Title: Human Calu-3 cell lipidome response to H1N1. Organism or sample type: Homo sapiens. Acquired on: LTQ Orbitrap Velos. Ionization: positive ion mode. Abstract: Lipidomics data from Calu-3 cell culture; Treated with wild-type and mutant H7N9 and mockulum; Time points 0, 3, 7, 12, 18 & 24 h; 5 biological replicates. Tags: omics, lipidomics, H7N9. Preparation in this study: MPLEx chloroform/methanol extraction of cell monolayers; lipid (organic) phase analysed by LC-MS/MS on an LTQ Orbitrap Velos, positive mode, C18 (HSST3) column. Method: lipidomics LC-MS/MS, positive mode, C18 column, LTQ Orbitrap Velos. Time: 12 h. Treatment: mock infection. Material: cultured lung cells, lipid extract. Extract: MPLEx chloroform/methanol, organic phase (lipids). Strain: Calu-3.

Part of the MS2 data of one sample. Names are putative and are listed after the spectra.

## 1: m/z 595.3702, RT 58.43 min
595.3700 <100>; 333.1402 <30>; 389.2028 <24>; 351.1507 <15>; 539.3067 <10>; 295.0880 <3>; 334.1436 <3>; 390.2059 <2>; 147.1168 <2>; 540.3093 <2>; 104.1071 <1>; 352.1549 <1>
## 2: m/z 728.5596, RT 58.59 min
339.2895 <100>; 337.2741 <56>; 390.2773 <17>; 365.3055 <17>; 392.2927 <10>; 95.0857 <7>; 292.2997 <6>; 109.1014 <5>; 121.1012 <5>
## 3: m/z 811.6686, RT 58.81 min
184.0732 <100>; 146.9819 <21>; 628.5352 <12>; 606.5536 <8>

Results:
1 (595.3702): C40H52O2P+; most likely C40H51O2P as [M+H]+. No structure assigned. Likely class: Benzene and substituted derivatives. Confidence 0.99.
Chance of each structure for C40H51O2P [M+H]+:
  bis(2,4-ditert-butylphenoxy)-(4-phenylphenyl)phosphane, CC(C)(C)c1ccc(OP(Oc2ccc(C(C)(C)C)cc2C(C)(C)C)c2ccc(-c3ccccc3)cc2)c(C(C)(C)C)c1 6%
  bis(2,4-ditert-butylphenoxy)-(3-phenylphenyl)phosphane, CC(C)(C)c1ccc(OP(Oc2ccc(C(C)(C)C)cc2C(C)(C)C)c2cccc(-c3ccccc3)c2)c(C(C)(C)C)c1 4%
  none of these 90%
Assigned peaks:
  m/z 595.3700 precursor
  m/z 539.3067 C36H44O2P+ (C4H8 lost)
  m/z 351.1507 C22H24O2P+
  m/z 295.0880 C18H16O2P+
2 (728.5596): C41H79NO7P+; most likely C41H78NO7P as [M+H]+. No structure assigned. Likely class: Glycerophospholipids.
Assigned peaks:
  m/z 392.2927 C20H43NO4P+
  m/z 390.2773 C20H41NO4P+
  m/z 365.3055 C23H41O3+
  m/z 339.2895 C21H39O3+
  m/z 337.2741 C21H37O3+
  m/z 292.2997 C20H38N+
  m/z 121.1012 C9H13+
  m/z 109.1014 C8H13+
  m/z 95.0857 C7H11+
3 (811.6686): [M+H]+ of SM 42:3;O2, C47H91N2O6P. Confidence 0.97.
Assigned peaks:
  m/z 184.0732 C5H15NO4P+
